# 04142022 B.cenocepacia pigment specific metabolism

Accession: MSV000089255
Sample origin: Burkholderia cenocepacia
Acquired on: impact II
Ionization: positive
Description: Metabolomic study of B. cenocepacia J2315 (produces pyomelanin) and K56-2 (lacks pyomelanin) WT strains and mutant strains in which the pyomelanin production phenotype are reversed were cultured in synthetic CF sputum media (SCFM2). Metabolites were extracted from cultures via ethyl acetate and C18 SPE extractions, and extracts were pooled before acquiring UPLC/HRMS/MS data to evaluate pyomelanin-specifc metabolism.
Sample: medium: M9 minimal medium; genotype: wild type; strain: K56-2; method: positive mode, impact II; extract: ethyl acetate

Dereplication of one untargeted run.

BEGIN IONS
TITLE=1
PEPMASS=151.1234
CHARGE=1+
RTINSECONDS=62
151.1230 999 precursor
137.1027 23
136.0992 235 C8H12N2+•
135.0918 330 C8H11N2+ (loss of CH4)
110.0790 17
110.0601 23
109.0762 262 C6H9N2+ (loss of C3H6)
108.0680 120 C6H8N2+•
107.0605 23 C6H7N2+ (loss of C3H8)
81.0442 19 C4H5N2+ (loss of C5H10)
END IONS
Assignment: C9H15N2+; most likely C9H14N2 as [M+H]+. No structure assigned.

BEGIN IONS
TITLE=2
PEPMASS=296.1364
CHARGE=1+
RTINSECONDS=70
296.1365 421 precursor
165.0962 131
164.0935 999 C7H10N5+ (loss of C5H8O4)
136.0624 290 C5H6N5+ (loss of C7H12O4)
118.0866 54 C5H12NO2+ (loss of C7H6N4O2)
END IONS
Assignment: C12H18N5O4+; most likely C12H17N5O4 as [M+H]+. No structure assigned. Class: Purine nucleosides.
Ranked candidates for C12H17N5O4 [M+H]+: n6-ethyladenosine, CCNc1ncnc2c1ncn2C1OC(CO)C(O)C1O, p=0.38; something else, p=0.62

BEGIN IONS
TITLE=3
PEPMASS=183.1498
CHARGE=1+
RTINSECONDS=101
183.1497 999 precursor
181.1342 91
165.1381 29 C10H17N2+ (loss of H2O)
164.1307 28 C10H16N2+•
149.1068 80 C9H13N2+ (loss of CH6O)
141.1026 91 C7H13N2O+ (loss of C3H6)
124.0994 186
123.0918 256 C7H11N2+ (loss of C3H8O)
115.0866 114 C5H11N2O+ (loss of C5H8)
111.0924 46 C6H11N2+ (loss of C4H8O)
109.0764 116 C6H9N2+ (loss of C4H10O)
98.0839 28
95.0600 28 C5H7N2+ (loss of C5H12O)
81.0445 54 C4H5N2+ (loss of C6H14O)
END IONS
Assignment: The ion is C10H19N2O+.

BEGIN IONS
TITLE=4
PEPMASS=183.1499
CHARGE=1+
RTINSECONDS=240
183.1496 999 precursor
181.1339 239
166.1469 160
151.1235 179 C9H15N2+ (loss of CH4O)
149.1080 96 C9H13N2+ (loss of CH6O)
124.0980 75
123.0921 449 C7H11N2+ (loss of C3H8O)
121.0764 201 C7H9N2+ (loss of C3H10O)
111.0920 108 C6H11N2+ (loss of C4H8O)
109.0762 223 C6H9N2+ (loss of C4H10O)
108.0686 81 C6H8N2+•
96.0683 147
95.0607 268 C5H7N2+ (loss of C5H12O)
69.0448 128 C3H5N2+ (loss of C7H14O)
END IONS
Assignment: The ion is C10H19N2O+.

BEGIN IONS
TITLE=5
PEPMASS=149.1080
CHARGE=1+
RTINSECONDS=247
149.1076 999 precursor
135.0892 48
134.0838 381 C8H10N2+•
133.0765 539 C8H9N2+ (loss of CH4)
121.0761 47 C7H9N2+ (loss of C2H4)
120.0683 29
117.0574 27
107.0613 25 C6H7N2+ (loss of C3H6)
106.0546 46
105.0451 31 C6H5N2+ (loss of C3H8)
80.0489 24 C5H6N+ (loss of C4H7N)
END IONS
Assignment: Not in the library, but it fragments like 2,3-Diethylpyrazine (CCc1nccnc1CC) offset by +12.0000 = +C. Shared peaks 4, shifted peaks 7. Likely C9H12N2, observed as [M+H]+.

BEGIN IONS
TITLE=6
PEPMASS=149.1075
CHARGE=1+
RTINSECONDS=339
149.1074 999 precursor
147.0922 94
135.0867 24
134.0833 250 C8H10N2+•
133.0763 445 C8H9N2+ (loss of CH4)
121.0759 45 C7H9N2+ (loss of C2H4)
119.0615 49
117.0573 35
108.0673 52 C6H8N2+•
107.0605 51 C6H7N2+ (loss of C3H6)
106.0655 47 C7H8N+ (loss of C2H5N)
95.0609 24 C5H7N2+ (loss of C4H6)
81.0552 23
80.0495 91 C5H6N+ (loss of C4H7N)
END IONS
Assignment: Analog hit: 2-Ethyl-3-methylpyrazine, 9CI | CCc1nccnc1C | [M+H]+ | delta +26.0157 | +C2H2. 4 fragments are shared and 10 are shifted. That gives C9H12N2 ([M+H]+). Likely change: C2H2 more (two carbons and a double bond). Treat the relationship as a lead only.

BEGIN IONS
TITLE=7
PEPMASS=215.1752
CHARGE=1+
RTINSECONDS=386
198.1727 329
197.1651 121 C11H21N2O+ (loss of H2O)
127.0991 311
112.0756 364 C6H10NO+ (loss of C5H13NO)
100.0989 210
100.0760 91 C5H10NO+ (loss of C6H13NO)
99.0916 813 C5H11N2+ (loss of C6H12O2)
97.0645 209 C6H9O+ (loss of C5H14N2O)
88.0755 147 C4H10NO+ (loss of C7H13NO)
85.0759 108 C4H9N2+ (loss of C7H14O2)
84.0805 71 C5H10N+ (loss of C6H13NO2)
84.0443 999 C4H6NO+ (loss of C7H17NO)
83.0729 150
82.0649 205 C5H8N+ (loss of C6H15NO2)
END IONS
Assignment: C11H23N2O2+; most likely C11H22N2O2 as [M+H]+. No structure assigned.

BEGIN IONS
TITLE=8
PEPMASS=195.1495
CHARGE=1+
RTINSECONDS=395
195.1492 999 precursor
179.1516 80
178.1465 377 C11H18N2+•
177.1391 75 C11H17N2+ (loss of H2O)
165.1023 73 C9H13N2O+ (loss of C2H6)
164.1257 93
163.1231 818 C10H15N2+ (loss of CH4O)
150.1122 89
149.1072 505 C9H13N2+ (loss of C2H6O)
148.0996 123 C9H12N2+•
135.0917 453 C8H11N2+ (loss of C3H8O)
134.0839 65
99.0915 108 C5H11N2+ (loss of C6H8O)
84.0807 84 C5H10N+ (loss of C6H9NO)
END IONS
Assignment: The ion is C11H19N2O+. Class: Diazines.

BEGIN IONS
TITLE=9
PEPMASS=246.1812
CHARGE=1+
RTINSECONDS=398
216.1835 556
199.1807 318
186.1491 78 C10H20NO2+ (loss of CH4N2O)
161.1045 70
129.1149 999
128.1066 99 C7H14NO+ (loss of C4H10N2O2)
127.0991 144
112.0757 76
100.0759 355 C5H10NO+ (loss of C6H14N2O2)
88.0757 299 C4H10NO+ (loss of C7H14N2O2)
86.0600 380 C4H8NO+ (loss of C7H16N2O2)
84.0809 115 C5H10N+ (loss of C6H14N2O3)
84.0443 170
73.0518 212
END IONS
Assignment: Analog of Fragin (CCCCCCCC(=O)NCC(C(C)C)[N+]([O-])=NO); mass difference -28.0313, -C2H4. 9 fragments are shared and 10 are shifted. Likely C11H23N3O3, observed as [M+H]+. Likely change: C2H4 fewer (chain two carbons shorter). The scaffold is a hypothesis.

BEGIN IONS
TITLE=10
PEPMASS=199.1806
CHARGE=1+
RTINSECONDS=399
199.1805 830 precursor
197.1641 50
182.1538 149 C11H20NO+ (loss of NH3)
181.1699 148 C11H21N2+ (loss of H2O)
165.1386 45 C10H17N2+ (loss of CH6O)
157.0972 44
139.1231 70 C8H15N2+ (loss of C3H8O)
123.0921 76
116.1069 135 C6H14NO+ (loss of C5H9N)
101.1072 525 C5H13N2+ (loss of C6H10O)
99.0808 46 C6H11O+ (loss of C5H12N2)
95.0603 55 C5H7N2+ (loss of C6H16O)
85.0829 64
84.0806 999 C5H10N+ (loss of C6H13NO)
END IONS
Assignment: The ion is C11H23N2O+. Possibly an in-source product of 9.

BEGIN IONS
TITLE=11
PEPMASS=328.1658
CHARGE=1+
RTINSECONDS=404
328.1656 620 precursor
311.1581 90
310.1551 510 C18H20N3O2+ (loss of H2O)
293.1519 128 C18H19N3O+•
278.1284 125 C17H16N3O+ (loss of CH6O2)
181.1315 155
180.1257 347 C10H16N2O+•
165.1344 59
164.1300 429 C10H16N2+•
163.1231 999 C10H15N2+ (loss of C8H7NO3)
149.1079 54 C9H13N2+ (loss of C9H9NO3)
END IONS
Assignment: Ion C18H22N3O3+; neutral C18H21N3O3, RDBE 10; structure open.

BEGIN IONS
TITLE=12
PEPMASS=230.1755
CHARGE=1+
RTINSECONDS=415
213.1676 179
212.1647 999 C12H22NO2+ (loss of H2O)
194.1545 228 C12H20NO+ (loss of 2 H2O)
184.1695 98 C11H22NO+ (loss of CH2O2)
183.1499 71
167.1434 72 C11H19O+ (loss of CH5NO2)
166.1592 99 C11H20N+ (loss of CH2O2 + H2O)
165.1382 67
149.1325 100 C11H17+ (loss of CH7NO3)
123.0915 65
107.0855 61 C8H11+ (loss of C4H13NO3)
93.0694 86 C7H9+ (loss of C5H15NO3)
83.0851 105 C6H11+ (loss of C6H13NO3)
81.0697 60 C6H9+ (loss of C6H15NO3)
END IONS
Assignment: C12H24NO3+; most likely C12H23NO3 as [M+H]+. No structure assigned. Class: Fatty Acyls.
Ranked candidates for C12H23NO3 [M+H]+: 12-amino-12-oxododecanoic acid, NC(=O)CCCCCCCCCCC(=O)O (in silico), p=0.21; something else, p=0.79
